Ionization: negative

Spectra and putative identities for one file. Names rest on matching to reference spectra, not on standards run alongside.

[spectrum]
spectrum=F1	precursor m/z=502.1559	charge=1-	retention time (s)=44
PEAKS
(59.012,93.6) C2H3O2-
(71.012,85.4) C3H3O2-
(73.028,9.6) C3H5O2-
(85.028,10.5) C4H5O2-
(89.023,100.0) C3H5O3-
(97.028,9.5) C5H5O2-
(101.023,77.6) C4H5O3-
(113.023,43.7) C5H5O3-
(119.034,43.3) C4H7O4-
(125.023,35.3) C6H5O3-
(131.034,17.2) C5H7O4-
(143.033,13.8) C6H7O4-
(161.044,35.4) C6H9O5-
(179.056,7.8)
(215.240,6.0)
(221.066,14.6)
(245.066,5.5)
(263.077,7.2)
Assignment: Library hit: amygdalin; C20H27NO11; [M+HCOO]-; N#CC(OC1OC(COC2OC(CO)C(O)C(O)C2O)C(O)C(O)C1O)c1ccccc1. Regioisomers cannot be ruled out by MS2.

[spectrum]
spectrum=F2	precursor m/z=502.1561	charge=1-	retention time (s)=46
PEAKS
(59.013,100.0) C2H3O2-
(69.033,4.6)
(71.013,66.8) C3H3O2-
(73.028,9.5) C3H5O2-
(83.012,9.5) C4H3O2-
(85.028,29.1) C4H5O2-
(101.023,11.6) C4H5O3-
(113.024,4.8) C5H5O3-
(221.148,6.5)
Assignment: C20H27NO11, seen as [M+HCOO]-. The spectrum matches amygdalin, N#CC(OC1OC(COC2OC(CO)C(O)C(O)C2O)C(O)C(O)C1O)c1ccccc1 (MSI level 2). Stereochemistry is not determined.

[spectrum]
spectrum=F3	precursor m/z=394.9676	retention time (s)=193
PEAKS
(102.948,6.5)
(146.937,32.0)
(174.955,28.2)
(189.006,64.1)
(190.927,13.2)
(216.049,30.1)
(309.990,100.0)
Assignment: Not annotated.

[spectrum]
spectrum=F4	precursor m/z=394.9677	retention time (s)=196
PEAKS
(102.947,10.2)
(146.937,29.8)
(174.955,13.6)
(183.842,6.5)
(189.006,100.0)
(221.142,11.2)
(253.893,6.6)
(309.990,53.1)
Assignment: Unassigned.

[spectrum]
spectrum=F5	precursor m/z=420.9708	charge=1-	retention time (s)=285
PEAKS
(79.956,100.0)
(112.045,15.2)
(126.994,63.7) C6H4ClO-
(221.153,23.4)
Assignment: Likely formula C19H12Cl2O5S ([M-H]-, ion C19H11Cl2O5S-).
Chance of each structure for C19H12Cl2O5S [M-H]-: Chlorophenol red, O=S1(=O)OC(c2ccc(O)c(Cl)c2)(c2ccc(O)c(Cl)c2)c2ccccc21: 41%; O=C1C=CC(=C(c2ccc(O)c(Cl)c2)c2ccccc2S(=O)(=O)O)C=C1Cl: 24%; not listed: 35%

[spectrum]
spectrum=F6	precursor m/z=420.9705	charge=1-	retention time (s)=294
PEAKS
(79.956,100.0)
(91.925,17.6)
(98.898,17.9)
(126.994,37.6) C6H4ClO-
(221.154,19.9)
(285.055,20.3)
Assignment: Likely formula C19H12Cl2O5S ([M-H]-, ion C19H11Cl2O5S-).
Chance of each structure for C19H12Cl2O5S [M-H]-: Chlorophenol red, O=S1(=O)OC(c2ccc(O)c(Cl)c2)(c2ccc(O)c(Cl)c2)c2ccccc21: 41%; O=C1C=CC(=C(c2ccc(O)c(Cl)c2)c2ccccc2S(=O)(=O)O)C=C1Cl: 24%; not listed: 35%

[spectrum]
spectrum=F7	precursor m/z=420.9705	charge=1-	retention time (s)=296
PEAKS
(79.956,100.0)
(82.910,20.5)
(126.995,46.5) C6H4ClO-
(174.113,23.3)
(221.152,25.9)
Assignment: Likely formula C19H12Cl2O5S ([M-H]-, ion C19H11Cl2O5S-).
Chance of each structure for C19H12Cl2O5S [M-H]-: Chlorophenol red, O=S1(=O)OC(c2ccc(O)c(Cl)c2)(c2ccc(O)c(Cl)c2)c2ccccc21: 41%; O=C1C=CC(=C(c2ccc(O)c(Cl)c2)c2ccccc2S(=O)(=O)O)C=C1Cl: 24%; not listed: 35%

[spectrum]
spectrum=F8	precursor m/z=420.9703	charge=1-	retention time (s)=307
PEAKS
(63.948,25.1)
(79.956,100.0)
(106.979,24.8) C2H3O3S-
(120.961,24.2) C4H3Cl2-
(126.995,41.6) C6H4ClO-
(194.818,26.1)
(221.167,35.6)
(290.725,27.8)
(353.424,29.3)
(372.945,25.7)
Assignment: Likely formula C19H12Cl2O5S ([M-H]-, ion C19H11Cl2O5S-). Class: Benzofurans.
Chance of each structure for C19H12Cl2O5S [M-H]-: Chlorophenol red, O=S1(=O)OC(c2ccc(O)c(Cl)c2)(c2ccc(O)c(Cl)c2)c2ccccc21: 49%; O=C1C=CC(=C(c2ccc(O)c(Cl)c2)c2ccccc2S(=O)(=O)O)C=C1Cl: 30%; not listed: 21%

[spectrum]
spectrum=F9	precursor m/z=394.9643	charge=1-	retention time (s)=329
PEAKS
(56.979,6.8) C2HS-
(57.974,15.4) CNS-
(83.990,6.7)
(102.947,6.5)
(110.989,25.5)
(122.989,30.4)
(138.018,100.0)
(146.937,18.6)
(151.980,8.2)
(152.988,37.3)
(153.995,54.5)
(154.961,24.8)
(174.956,15.1)
(189.005,6.9)
(216.093,18.6)
(259.985,12.8)
(276.986,22.2)
(306.985,20.8)
Assignment: C14H8N2O8S2, [M-H]-: O=C(O)c1cc(SSc2ccc([N+](=O)[O-])c(C(=O)O)c2)ccc1[N+](=O)[O-] or an isomer (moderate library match).

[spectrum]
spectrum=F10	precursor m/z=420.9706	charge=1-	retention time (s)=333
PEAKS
(79.956,100.0)
(80.963,15.3) HO3S-
(126.994,69.5) C6H4ClO-
(175.950,14.6)
(221.169,18.2)
(362.111,16.7)
(373.972,14.0)
Assignment: Likely formula C19H12Cl2O5S ([M-H]-, ion C19H11Cl2O5S-). Class: Benzofurans.
Chance of each structure for C19H12Cl2O5S [M-H]-: Chlorophenol red, O=S1(=O)OC(c2ccc(O)c(Cl)c2)(c2ccc(O)c(Cl)c2)c2ccccc21: 52%; O=C1C=CC(=C(c2ccc(O)c(Cl)c2)c2ccccc2S(=O)(=O)O)C=C1Cl: 24%; not listed: 24%

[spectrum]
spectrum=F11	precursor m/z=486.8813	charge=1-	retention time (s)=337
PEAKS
(78.917,100.0) Br-
(333.963,6.8)
(337.958,2.2)
(360.951,3.9)
(362.966,5.9)
Assignment: Likely formula C20H10Br2O5 ([M-H]-, ion C20H9Br2O5-).
Chance of each structure for C20H10Br2O5 [M-H]-: 4',5'-Dibromofluorescein, O=C1OC2(c3ccccc31)c1ccc(O)c(Br)c1Oc1c2ccc(O)c1Br: 20%; O=C1OC2(c3cc(Br)c(O)cc3Oc3c2ccc(O)c3Br)c2ccccc21: 9%; O=C(O)c1ccccc1-c1c2ccc(=O)c(Br)c-2oc2c(Br)c(O)ccc12: 7%; O=C1OC2(c3ccc(O)cc3Oc3cc(O)ccc32)c2cc(Br)c(Br)cc21: 5%; O=C1OC2(c3cc(Br)c(O)cc3Oc3cc(O)c(Br)cc32)c2ccccc21: 4%; not listed: 55%

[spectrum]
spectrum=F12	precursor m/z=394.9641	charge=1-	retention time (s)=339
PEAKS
(56.979,6.4) C2HS-
(57.974,18.8) CNS-
(63.023,11.6)
(83.990,17.9)
(107.990,15.0)
(110.989,34.0)
(122.989,43.9)
(135.985,6.6)
(138.018,100.0)
(146.937,7.1)
(151.980,16.2)
(152.988,26.9)
(153.995,80.3)
(154.962,39.4)
(189.006,7.3)
(215.258,28.1)
(259.983,18.7)
(276.986,16.1)
Assignment: C14H8N2O8S2, [M-H]-: [N+](=O)([O-])c1ccc(SSc2ccc([N+](=O)[O-])c(C(=O)O)c2)cc1C(=O)O or an isomer (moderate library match).

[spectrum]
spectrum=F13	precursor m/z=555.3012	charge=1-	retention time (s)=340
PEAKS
(59.012,100.0) C2H3O2-
(71.012,64.5) C3H3O2-
(73.028,5.8) C3H5O2-
(83.012,8.2) C4H3O2-
(85.028,18.0) C4H5O2-
(87.007,2.7)
(89.023,66.4) C3H5O3-
(95.012,1.7)
(97.028,2.9)
(101.023,71.1) C4H5O3-
(113.023,32.9) C5H5O3-
(119.033,31.0) C4H7O4-
(131.033,2.9)
(143.034,5.7)
(161.044,7.0)
(304.278,1.9)
(347.243,9.6)
(509.303,2.2)
Assignment: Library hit: CCCCCCCCCCCCOC1OC(CO)C(OC2OC(CO)C(O)C(O)C2O)C(O)C1O; C24H46O11; [M+HCOO]-. Chain isomers are possible.

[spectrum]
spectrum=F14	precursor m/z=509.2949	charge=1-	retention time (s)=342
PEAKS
(55.017,4.2) C3H3O-
(59.012,100.0) C2H3O2-
(71.012,51.6) C3H3O2-
(78.917,7.4)
(83.012,6.6) C4H3O2-
(85.028,18.3) C4H5O2-
(89.023,29.6) C3H5O3-
(95.013,4.5) C5H3O2-
(101.023,31.6) C4H5O3-
(113.023,19.4) C5H5O3-
(202.234,3.3)
(235.959,3.0)
Assignment: Likely formula C24H46O11 ([M-H]-, ion C24H45O11-).
Chance of each structure for C24H46O11 [M-H]-: CCCCCCCCCCCCC1(OC2(CO)OC(CO)C(O)C2O)OC(CO)C(O)C(O)C1O: 11%; CCCCCCCCCCCCOCC1OC(OC2OC(CO)C(O)C(O)C2O)C(O)C(O)C1O: 5%; CCCCCCCCCCCCOC1OC(CO)C(OC2OC(CO)C(O)C(O)C2O)C(O)C1O: 4%; not listed: 80%

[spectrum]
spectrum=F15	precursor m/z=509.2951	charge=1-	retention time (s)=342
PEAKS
(59.012,100.0) C2H3O2-
(71.012,37.1) C3H3O2-
(78.917,7.9)
(85.028,15.3) C4H5O2-
(382.845,4.4)
Assignment: Likely formula C24H46O11 ([M-H]-, ion C24H45O11-).
Chance of each structure for C24H46O11 [M-H]-: CCCCCCCCCCCCC1(OC2(CO)OC(CO)C(O)C2O)OC(CO)C(O)C(O)C1O: 11%; CCCCCCCCCCCCOCC1OC(OC2OC(CO)C(O)C(O)C2O)C(O)C(O)C1O: 5%; CCCCCCCCCCCCOC1OC(CO)C(OC2OC(CO)C(O)C(O)C2O)C(O)C1O: 4%; not listed: 80%

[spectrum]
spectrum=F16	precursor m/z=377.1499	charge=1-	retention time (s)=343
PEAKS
(107.049,14.2)
(123.055,23.6) C6H7N2O- (*Oc1nc(C)cc(C)n1)
(133.040,6.8) C7H5N2O-
(183.938,6.9)
(192.080,25.2) C14H10N-
(195.080,38.8) C14H11O- (*C(OC)(c1ccccc1)c1ccccc1)
(218.096,26.3)
(301.134,100.0)
(304.273,6.3)
Assignment: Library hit: Ambrisentan; C22H22N2O4; [M-H]-; COC(c1ccccc1)(c1ccccc1)C(Oc1nc(C)cc(C)n1)C(=O)O.

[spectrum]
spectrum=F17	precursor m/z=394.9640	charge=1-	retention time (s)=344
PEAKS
(56.979,27.7) C2HS-
(57.974,8.0) CNS-
(63.023,56.5)
(76.018,7.4)
(83.990,6.5)
(94.994,7.9)
(102.948,36.1)
(106.994,7.1)
(107.990,6.5)
(108.020,32.3)
(122.989,30.6)
(123.998,46.3)
(126.966,29.8)
(138.018,35.5)
(139.975,8.4)
(153.995,100.0)
(154.962,73.0)
(259.983,6.0)
Assignment: Level 2: C14H8N2O8S2 | [M-H]- | O=C(O)c1cc(SSc2ccc([N+](=O)[O-])c(C(=O)O)c2)ccc1[N+](=O)[O-] No standard was run, so an isomer is possible.

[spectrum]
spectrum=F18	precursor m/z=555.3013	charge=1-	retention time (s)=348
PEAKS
(59.013,100.0) C2H3O2-
(89.023,81.2) C3H5O3-
(101.022,77.0) C4H5O3-
(104.005,58.2)
(113.023,86.9) C5H5O3-
(131.065,68.0)
(231.993,61.9)
Assignment: Ion formula C25H47O13-; adduct and structure open.
Chance of each structure: CCCCCCCCCCCOC1OC(CO)C(OC2OC(CO)C(O)C(O)C2O)C(O)C1O as [M+CH3COO]-: 14%; CCCCCCCCCCCCOC1OC(CO)C(OC2OC(CO)C(O)C(O)C2O)C(O)C1O as [M+HCOO]-: 8%; not listed: 78%

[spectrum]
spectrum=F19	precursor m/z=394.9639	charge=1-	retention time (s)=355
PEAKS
(56.979,31.2) C2HS-
(57.974,11.7) CNS-
(63.023,51.6)
(76.018,6.5)
(94.995,9.1)
(102.947,22.2)
(106.994,11.8)
(107.990,6.5)
(108.020,35.5)
(122.990,31.3)
(123.997,56.2)
(126.967,35.9)
(138.018,44.1)
(153.995,100.0)
(154.962,71.8)
(170.135,6.5)
(215.871,39.1)
(304.299,7.1)
Assignment: Level 3: C14H8N2O8S2 | [M-H]- | O=C(O)c1cc(SSc2ccc([N+](=O)[O-])c(C(=O)O)c2)ccc1[N+](=O)[O-] or isomer

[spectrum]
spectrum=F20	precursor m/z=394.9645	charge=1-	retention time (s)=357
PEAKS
(56.979,20.6) C2HS-
(57.974,16.1) CNS-
(63.023,47.4)
(83.990,9.7)
(102.948,9.8)
(107.990,7.4)
(108.020,24.2)
(122.990,47.6)
(123.998,21.2)
(126.967,7.7)
(138.018,55.1)
(146.960,8.1)
(151.839,5.3)
(153.995,100.0)
(154.962,79.2)
(221.186,6.5)
(227.948,5.3)
(229.985,6.0)
Assignment: C14H8N2O8S2, [M-H]-, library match (level 2). SMILES O=C(O)c1cc(SSc2ccc([N+](=O)[O-])c(C(=O)O)c2)ccc1[N+](=O)[O-]

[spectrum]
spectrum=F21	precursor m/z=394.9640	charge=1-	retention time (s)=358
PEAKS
(56.979,8.0) C2HS-
(57.974,17.7) CNS-
(63.023,15.8)
(83.990,7.4)
(102.947,6.7)
(107.990,14.8)
(110.989,27.1)
(122.990,40.0)
(135.985,15.3)
(138.018,100.0)
(146.937,15.6)
(151.980,14.2)
(152.988,33.8)
(153.995,68.6)
(154.962,43.1)
(174.955,5.1)
(259.984,15.1)
(276.988,5.4)
Assignment: Level 3: C14H8N2O8S2 | [M-H]- | O=C(O)c1cc(SSc2ccc([N+](=O)[O-])c(C(=O)O)c2)ccc1[N+](=O)[O-] or isomer

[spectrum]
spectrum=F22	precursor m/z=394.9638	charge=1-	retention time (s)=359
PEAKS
(56.979,22.9) C2HS-
(57.974,16.8) CNS-
(63.022,49.9)
(83.990,17.3)
(94.995,5.8)
(102.947,18.1)
(106.994,6.6)
(107.990,25.6)
(108.020,27.9)
(122.989,43.0)
(123.997,29.0)
(126.967,17.9)
(135.985,6.1)
(138.018,49.3)
(153.996,100.0)
(154.962,74.6)
(221.192,8.0)
(259.983,9.0)
Assignment: [M-H]- of C14H8N2O8S2; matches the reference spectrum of O=C(O)c1cc(SSc2ccc([N+](=O)[O-])c(C(=O)O)c2)ccc1[N+](=O)[O-]. No standard was run, so an isomer is possible.

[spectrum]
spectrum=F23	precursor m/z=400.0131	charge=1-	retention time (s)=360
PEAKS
(68.994,100.0) CF3-
(77.964,12.5)
(79.980,9.1)
(87.999,7.5) C3F2N-
(159.035,31.3)
(179.041,48.9)
(225.050,7.5) C12H8F3O-
(241.038,11.0) C13H8ClN3-•
(245.009,22.0)
(266.049,14.3) C15H10N2OS-•
(267.056,56.3)
(269.028,14.6) C15H8FNOS-•
(276.033,15.5)
(289.034,8.3)
(296.039,81.6)
(316.045,53.2) C16H10F2N2OS-•
(336.052,55.1)
(400.014,13.5) precursor
Assignment: [M-H]- of C16H11ClF3N3O2S; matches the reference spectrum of NS(=O)(=O)c1ccc(-n2nc(C(F)(F)F)cc2-c2ccc(Cl)cc2)cc1.

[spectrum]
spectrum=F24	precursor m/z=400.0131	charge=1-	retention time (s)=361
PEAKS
(61.969,14.8)
(63.961,5.8)
(68.994,100.0) CF3-
(77.964,23.9)
(79.980,15.0)
(87.999,11.2) C3F2N-
(130.052,6.2)
(139.029,26.4)
(159.035,30.0)
(179.042,8.9)
(196.996,5.3)
(240.054,4.4)
(241.040,4.9) C15H10ClO-
(245.009,26.8) C12H6ClN2O2-
(267.056,7.3)
(269.027,11.2) C12H8ClF2N2O-
(276.033,5.8)
(296.039,10.4)
Assignment: Level 2: C16H11ClF3N3O2S | [M-H]- | NS(=O)(=O)c1ccc(-n2nc(C(F)(F)F)cc2-c2ccc(Cl)cc2)cc1

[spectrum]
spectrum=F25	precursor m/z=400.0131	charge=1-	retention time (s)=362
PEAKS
(68.994,100.0) CF3-
(77.964,13.7)
(79.980,11.4)
(87.999,7.3) C3F2N-
(139.029,7.5)
(159.035,28.7)
(179.041,56.3)
(241.042,8.7)
(245.009,22.8) C12H6ClN2O2-
(266.049,17.3) C15H10N2OS-•
(267.057,49.5)
(269.028,14.1) C15H8FNOS-•
(276.033,13.4)
(289.034,7.3)
(296.039,79.0)
(316.045,53.5) C16H10F2N2OS-•
(336.052,52.5)
(400.014,9.9) precursor
Assignment: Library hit: NS(=O)(=O)c1ccc(-n2nc(C(F)(F)F)cc2-c2ccc(Cl)cc2)cc1; C16H11ClF3N3O2S; [M-H]-.

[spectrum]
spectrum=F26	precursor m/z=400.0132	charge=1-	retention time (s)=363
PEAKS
(68.994,100.0) CF3-
(77.964,11.1)
(79.980,6.6)
(159.035,32.4)
(179.041,41.0)
(225.051,6.4) C12H8F3O-
(241.041,11.4) C13H9N2OS-
(245.009,20.3)
(266.048,17.3) C15H10N2OS-•
(267.056,57.6)
(269.028,15.4) C15H8FNOS-•
(276.033,14.9)
(288.038,10.8)
(296.039,74.0)
(315.038,6.6)
(316.045,53.1) C16H10F2N2OS-•
(336.051,54.9)
(400.014,10.7)
Assignment: Level 2: C16H11ClF3N3O2S | [M-H]- | NS(=O)(=O)c1ccc(-n2nc(C(F)(F)F)cc2-c2ccc(Cl)cc2)cc1

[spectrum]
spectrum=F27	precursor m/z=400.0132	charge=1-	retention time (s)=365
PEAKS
(68.994,100.0) CF3-
(77.964,6.5)
(79.980,5.4)
(159.035,29.9)
(179.042,51.3)
(215.854,6.2)
(215.877,21.4)
(241.040,5.5) C15H10ClO-
(245.009,16.0)
(266.048,11.7) C12H10ClFN3O-
(267.056,47.3)
(269.028,13.5) C15H8FNOS-•
(276.034,6.6)
(289.034,6.1)
(296.039,75.7)
(316.045,46.7) C16H10F2N2OS-•
(336.052,54.2)
(400.012,13.2) precursor
Assignment: Level 2: C16H11ClF3N3O2S | [M-H]- | c1c(C(F)(F)F)nn(-c2ccc(S(N)(=O)=O)cc2)c1-c1ccc(Cl)cc1

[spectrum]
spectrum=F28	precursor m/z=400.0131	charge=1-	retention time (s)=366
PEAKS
(61.969,16.0)
(68.994,100.0) CF3-
(77.964,21.9)
(79.980,8.0)
(82.972,4.2) CH4ClS-
(111.144,3.7)
(139.029,22.9)
(159.035,31.6) C9H4FN2-
(179.041,6.6)
(206.887,3.7)
(215.871,28.5)
(245.008,31.3) C13H5F2NS-•
(265.037,4.3)
(269.027,4.6) C12H8ClF2N2O-
(296.037,8.1)
(304.273,5.3)
(382.286,3.8)
(384.257,4.3)
Assignment: NS(=O)(=O)c1ccc(-n2nc(C(F)(F)F)cc2-c2ccc(Cl)cc2)cc1; C16H11ClF3N3O2S, [M-H]-. No standard was run.
Chance of each structure for C16H11ClF3N3O2S [M-H]-: NS(=O)(=O)c1ccc(-n2nc(C(F)(F)F)cc2-c2ccc(Cl)cc2)cc1: 98%; not listed: 2%

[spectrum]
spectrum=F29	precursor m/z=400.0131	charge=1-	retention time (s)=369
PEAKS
(61.987,7.5)
(68.994,100.0) CF3-
(79.980,7.3)
(159.035,26.8)
(179.042,53.3)
(245.010,16.2) C12H6ClN2O2-
(251.035,7.2)
(266.050,9.1)
(267.056,48.9)
(269.030,8.0)
(276.035,7.6) C13H5F3N3O-
(296.040,86.0)
(302.247,8.3)
(316.046,48.8)
(336.051,56.7)
(350.282,7.7)
(361.749,7.7)
(400.015,10.8)
Assignment: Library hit: NS(=O)(=O)c1ccc(-n2nc(C(F)(F)F)cc2-c2ccc(Cl)cc2)cc1; C16H11ClF3N3O2S; [M-H]-.
